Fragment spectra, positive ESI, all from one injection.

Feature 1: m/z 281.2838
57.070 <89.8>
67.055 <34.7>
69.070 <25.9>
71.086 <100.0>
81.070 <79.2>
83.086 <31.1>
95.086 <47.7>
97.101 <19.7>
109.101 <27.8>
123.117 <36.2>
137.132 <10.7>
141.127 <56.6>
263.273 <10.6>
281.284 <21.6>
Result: Composition C19H37O+; not identified further. Confidence 1.00. Elutes at 469 s.

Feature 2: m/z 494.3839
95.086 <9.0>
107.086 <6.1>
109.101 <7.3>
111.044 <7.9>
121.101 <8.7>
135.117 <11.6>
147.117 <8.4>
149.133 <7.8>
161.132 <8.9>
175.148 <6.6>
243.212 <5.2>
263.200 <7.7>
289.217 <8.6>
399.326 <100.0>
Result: C29H52NO5+; most likely C29H48O5 as [M+NH4]+. No structure assigned. Confidence 0.97. Elutes at 471 s.

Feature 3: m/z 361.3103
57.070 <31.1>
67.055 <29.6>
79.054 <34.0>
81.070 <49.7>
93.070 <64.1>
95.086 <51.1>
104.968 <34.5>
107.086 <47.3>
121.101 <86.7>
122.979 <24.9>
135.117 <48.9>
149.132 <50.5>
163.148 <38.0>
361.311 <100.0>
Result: Composition C24H41O2+; not identified further. Confidence 1.00. Elutes at 472 s.

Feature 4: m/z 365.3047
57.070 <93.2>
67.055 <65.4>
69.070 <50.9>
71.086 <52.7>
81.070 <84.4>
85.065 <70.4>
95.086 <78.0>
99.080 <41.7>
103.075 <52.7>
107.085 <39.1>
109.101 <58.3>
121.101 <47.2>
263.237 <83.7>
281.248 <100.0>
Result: Composition C23H41O3+; not identified further. Confidence 1.00. Elutes at 474 s.

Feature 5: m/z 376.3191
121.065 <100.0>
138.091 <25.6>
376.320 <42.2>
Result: Composition C22H43NNaO2+; not identified further. This ion alone may not settle the call. Confidence 0.95. Elutes at 477 s.

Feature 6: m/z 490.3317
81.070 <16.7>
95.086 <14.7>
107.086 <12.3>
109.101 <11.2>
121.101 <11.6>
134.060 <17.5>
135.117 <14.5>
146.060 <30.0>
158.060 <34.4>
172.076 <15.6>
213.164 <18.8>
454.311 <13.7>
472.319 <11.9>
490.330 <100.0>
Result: Tentative composition C32H44NO3+. Confidence 0.70. Elutes at 478 s.

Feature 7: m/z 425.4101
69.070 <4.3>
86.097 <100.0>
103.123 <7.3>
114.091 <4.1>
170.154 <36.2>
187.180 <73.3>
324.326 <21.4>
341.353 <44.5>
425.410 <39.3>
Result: C26H53N2O2+; most likely C26H52N2O2 as [M+H]+. No structure assigned. Likely class: Fatty Acyls. Confidence 0.87. Elutes at 492 s.

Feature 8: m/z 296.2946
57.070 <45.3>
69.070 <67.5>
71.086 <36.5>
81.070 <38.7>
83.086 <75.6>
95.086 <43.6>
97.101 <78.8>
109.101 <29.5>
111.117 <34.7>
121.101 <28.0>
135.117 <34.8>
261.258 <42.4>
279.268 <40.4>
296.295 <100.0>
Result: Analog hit: FA 22:1 amide | [M+H]+ | delta -42.0470 | -C3H6. Ion C19H38NO+, neutral C19H37NO. Probably C3H6 fewer (shorter chain); the site is not known. Elutes at 498 s.

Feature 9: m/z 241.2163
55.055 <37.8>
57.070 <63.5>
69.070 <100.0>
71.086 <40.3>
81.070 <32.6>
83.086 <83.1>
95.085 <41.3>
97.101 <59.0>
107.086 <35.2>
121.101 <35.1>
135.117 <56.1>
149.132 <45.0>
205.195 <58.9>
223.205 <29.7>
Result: Level 3: related to the [M+H-H2O]+ ion of 16-hydroxypalmitic acid, O=C(O)CCCCCCCCCCCCCCCO, with -CH2 (-14.0157 Da). That gives C15H29O2+. Elutes at 499 s.

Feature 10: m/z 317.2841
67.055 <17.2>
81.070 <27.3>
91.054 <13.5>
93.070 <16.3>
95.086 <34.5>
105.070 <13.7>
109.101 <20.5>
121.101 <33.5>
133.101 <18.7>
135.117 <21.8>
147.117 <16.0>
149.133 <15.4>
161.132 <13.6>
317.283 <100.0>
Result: Composition C22H37O+; not identified further. Confidence 1.00. Elutes at 499 s.

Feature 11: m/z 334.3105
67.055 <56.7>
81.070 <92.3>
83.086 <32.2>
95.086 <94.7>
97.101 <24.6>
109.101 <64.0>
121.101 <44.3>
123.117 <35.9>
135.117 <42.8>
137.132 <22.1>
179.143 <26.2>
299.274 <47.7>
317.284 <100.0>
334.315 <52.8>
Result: Not annotated. Elutes at 501 s.

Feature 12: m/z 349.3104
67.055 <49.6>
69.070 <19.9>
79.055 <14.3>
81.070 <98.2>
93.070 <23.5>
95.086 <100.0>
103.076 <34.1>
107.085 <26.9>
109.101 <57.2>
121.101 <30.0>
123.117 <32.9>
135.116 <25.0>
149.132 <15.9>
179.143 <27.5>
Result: Composition C23H41O2+; not identified further. Confidence 1.00. Elutes at 511 s.

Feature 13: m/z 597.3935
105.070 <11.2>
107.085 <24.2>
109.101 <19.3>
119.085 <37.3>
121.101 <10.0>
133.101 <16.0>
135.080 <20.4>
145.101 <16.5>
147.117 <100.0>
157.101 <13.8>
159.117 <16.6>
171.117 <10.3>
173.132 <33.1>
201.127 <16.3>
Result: Composition C40H53O4+; not identified further. Likely class: Prenol lipids. Confidence 1.00. Elutes at 514 s.

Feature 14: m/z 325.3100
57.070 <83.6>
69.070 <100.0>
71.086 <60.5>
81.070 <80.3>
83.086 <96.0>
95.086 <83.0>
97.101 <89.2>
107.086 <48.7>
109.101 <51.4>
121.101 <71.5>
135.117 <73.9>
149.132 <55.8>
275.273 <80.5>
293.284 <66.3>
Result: Composition C21H41O2+; not identified further. Confidence 1.00. Elutes at 515 s.

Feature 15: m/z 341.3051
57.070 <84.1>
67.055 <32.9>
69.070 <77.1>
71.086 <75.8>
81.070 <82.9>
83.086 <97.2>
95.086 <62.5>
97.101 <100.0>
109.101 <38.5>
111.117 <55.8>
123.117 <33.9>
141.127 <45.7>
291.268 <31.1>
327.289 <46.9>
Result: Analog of Methyl 12-hydroxyoctadecanoate (CCCCCCC(O)CCCCCCCCCCC(=O)OC); mass difference +26.0157, +C2H2. Ion C21H41O3+, neutral C21H40O3. Likely change: C2H2 more (two carbons and a double bond). Treat the relationship as a lead only. Elutes at 523 s.

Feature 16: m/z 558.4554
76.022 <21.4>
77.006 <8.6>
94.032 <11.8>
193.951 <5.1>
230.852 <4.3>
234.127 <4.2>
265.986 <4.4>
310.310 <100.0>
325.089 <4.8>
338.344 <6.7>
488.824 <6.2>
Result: Precursor ion composition C32H64NO4S+; no structure assigned. Elutes at 566 s.

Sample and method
Source given for the study: environmental samples
Instrument: Q Exactive
Preparation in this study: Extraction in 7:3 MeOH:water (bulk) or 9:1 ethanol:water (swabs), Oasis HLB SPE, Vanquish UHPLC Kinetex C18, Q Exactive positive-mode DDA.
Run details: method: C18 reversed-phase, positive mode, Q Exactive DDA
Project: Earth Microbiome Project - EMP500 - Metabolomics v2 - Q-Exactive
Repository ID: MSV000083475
